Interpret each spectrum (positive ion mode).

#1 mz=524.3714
over 15%: 104.107 [C5H14NO+],184.073 [C5H15NO4P+],524.370 [C26H55NO7P+ precursor] | up to 15%: 86.097 [C5H12N+],105.111,125.000 [C2H6O4P+],166.063,185.076,258.109,341.305 [C21H41O3+],506.359 [C26H53NO6P+],507.362
Result: [M+H]+ of LPC 18:0, C26H54NO7P (rule-based lipid annotation). Retention 7.6 min.

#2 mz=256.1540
over 15%: 95.086 [C7H11+],109.101 [C8H13+],123.079,137.096 [C9H13O+],139.075 [C8H11O2+],179.106 [C11H15O2+] | up to 15%: 91.053,93.068,97.066 [C6H9O+],98.060 [C5H8NO+],99.044 [C5H7O2+],105.071,107.086,109.065 [C7H9O+],111.081 [C7H11O+],119.086 [C9H11+],121.102 [C9H13+],122.073,122.097,125.059,133.101,135.080,138.099,139.110,145.101,149.097,159.081,256.153 [C13H22NO4+ precursor]
Result: Composition C13H22NO4+; not identified further. Retention 10.7 min.

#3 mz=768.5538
over 15%: 123.043,184.073 [C5H15NO4P+],341.305 [C21H41O3+],627.535 [C41H71O4+],628.538 | up to 15%: 81.071 [C6H9+],123.080,137.057,181.083,193.081,197.079,203.177,209.078,223.089,237.110,253.104,255.121,267.121,311.147,329.153 [C23H21O2+],330.277,341.160,342.306,369.189,381.188,385.186,395.315 [C24H43O4+],629.538
Result: Composition C43H79NO8P+; not identified further. Class: Glycerophospholipids. Retention 9.0 min.

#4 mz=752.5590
over 15%: 184.073 [C5H15NO4P+],361.274 [C23H37O3+] | up to 15%: 95.086,119.085,123.042,123.080,137.057,171.115,181.084,183.064,193.083,197.078,203.180 [C15H23+],209.079,223.094,237.110,255.120,269.225,294.315 [C20H40N+],307.299,329.156,362.275,381.185,387.199,390.276 [C20H41NO4P+],392.292 [C20H43NO4P+],609.522,611.539
Result: Composition C43H79NO7P+; not identified further. Class: Glycerophospholipids. Retention 10.0 min.

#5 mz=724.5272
over 15%: 123.041,184.072,197.078,237.110,255.119,279.268 [C19H35O+],361.274 [C23H37O3+],362.277,364.261 [C18H39NO4P+] | up to 15%: 95.085 [C7H11+],97.065 [C6H9O+],123.080,137.059,177.089,181.082,195.100,203.179 [C15H23+],209.078,251.123,266.284 [C18H36N+],329.155,341.156,367.173,381.188,387.200,403.191,542.491 [C36H64NO2+],666.482
Result: Composition C41H75NO7P+; not identified further. Class: Glycerophospholipids. Retention 9.9 min.

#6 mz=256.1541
over 15%: 109.101 [C8H13+],123.079,137.096 [C9H13O+],139.075 [C8H11O2+] | up to 15%: 95.085 [C7H11+],97.066,98.060 [C5H8NO+],99.045 [C5H7O2+],101.060 [C5H9O2+],105.069 [C8H9+],107.086 [C8H11+],109.065 [C7H9O+],111.079,119.087,121.065 [C8H9O+],121.100,122.072 [C8H10O+•],133.101 [C10H13+],135.118,138.098,139.111 [C9H15O+],159.116,161.096 [C11H13O+],163.113,179.105,180.104,197.121,256.155 [C13H22NO4+ precursor]
Result: Composition C13H22NO4+; not identified further. Retention 10.6 min.

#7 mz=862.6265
over 15%: 264.268 [C18H34N+],265.272,520.508 [C34H66NO2+],521.512 | up to 15%: 123.042,137.056,181.084,184.072,195.099,197.079,211.095,251.126,252.269 [C17H34N+],255.121,256.262,266.276,282.279 [C18H36NO+],283.282,490.498 [C33H64NO+],491.501,502.498 [C34H64NO+],503.503,504.510,522.515,682.561 [C40H76NO7+],844.615 [C46H86NO12+],845.620,846.613
Result: [M+H]+ of Hex2Cer 18:1;O2/16:0, C46H87NO13; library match, given at the level the spectrum supports. (dihexosylceramide). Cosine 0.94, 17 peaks. Retention 10.0 min.

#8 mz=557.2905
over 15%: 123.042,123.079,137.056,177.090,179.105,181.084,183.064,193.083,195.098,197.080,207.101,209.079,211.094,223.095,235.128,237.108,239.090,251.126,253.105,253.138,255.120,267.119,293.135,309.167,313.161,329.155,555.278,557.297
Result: Unknown. Retention 9.8 min.

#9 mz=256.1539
over 15%: 95.085 [C7H11+],109.101 [C8H13+],123.080,137.096 [C9H13O+],139.075 [C8H11O2+],179.106 [C11H15O2+] | up to 15%: 93.069 [C7H9+],97.066,98.060 [C5H8NO+],99.044 [C5H7O2+],105.068,107.086 [C8H11+],111.080 [C7H11O+],119.084,121.100 [C9H13+],122.072 [C8H10O+•],122.097 [C8H12N+],131.084 [C10H11+],133.100 [C10H13+],135.080 [C9H11O+],135.117 [C10H15+],138.097,139.111 [C9H15O+],149.095,151.111 [C10H15O+],159.117 [C12H15+],161.095 [C11H13O+],238.142
Result: Composition C13H22NO4+; not identified further. Retention 10.8 min.

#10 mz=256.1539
over 15%: 95.086 [C7H11+],109.101 [C8H13+],123.080,137.096 [C9H13O+],139.075 [C8H11O2+],179.106 [C11H15O2+] | up to 15%: 93.070 [C7H9+],97.064 [C6H9O+],98.060 [C5H8NO+],99.045 [C5H7O2+],100.074,105.069 [C8H9+],107.085 [C8H11+],109.065 [C7H9O+],110.104,111.044 [C6H7O2+],111.080 [C7H11O+],119.085,121.101 [C9H13+],122.072 [C8H10O+•],133.100,135.079,136.113,138.097,139.109,149.096 [C10H13O+],161.095 [C11H13O+],256.152 [C13H22NO4+ precursor]
Result: Composition C13H22NO4+; not identified further. Retention 10.8 min.

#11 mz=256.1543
over 15%: 95.085 [C7H11+],109.102 [C8H13+],123.081,137.095 [C9H13O+],139.075 [C8H11O2+],179.106 [C11H15O2+] | up to 15%: 91.055 [C7H7+],93.070 [C7H9+],97.063,98.062,107.085 [C8H11+],111.046,111.080 [C7H11O+],119.085 [C9H11+],121.063,121.103,122.072 [C8H10O+•],122.095,133.101 [C10H13+],135.117 [C10H15+],138.098,139.111 [C9H15O+],149.094,151.075 [C9H11O2+],159.080 [C11H11O+],177.092,238.143 [C13H20NO3+],256.156 [C13H22NO4+ precursor]
Result: Composition C13H22NO4+; not identified further. Retention 10.7 min.

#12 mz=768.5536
over 15%: 123.041,184.073 [C5H15NO4P+],341.304 [C21H41O3+],627.535 [C41H71O4+],628.539 | up to 15%: 113.058,121.063,123.081,137.058,181.083,195.098,197.077,203.180 [C15H23+],209.078,223.092,235.127,237.113,255.118,267.120,271.115,329.157,342.311,357.152,381.190,387.200,397.184,403.193,629.544
Result: Composition C43H79NO8P+; not identified further. Class: Glycerophospholipids. Retention 9.0 min.

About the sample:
Organism listed for the study: Homo sapiens
Instrument: maXis
Study design: A foodomics reference dataset profiling metabolites of many foods, beverages, feces and plasma by untargeted LC-MS/MS. Each run is a different food item, so there is no designed comparison between conditions.
Method: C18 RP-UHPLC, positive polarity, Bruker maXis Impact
Extract: ethanol
Title: CIAO C18-LC-MS/MS Positive Polarity
Accession: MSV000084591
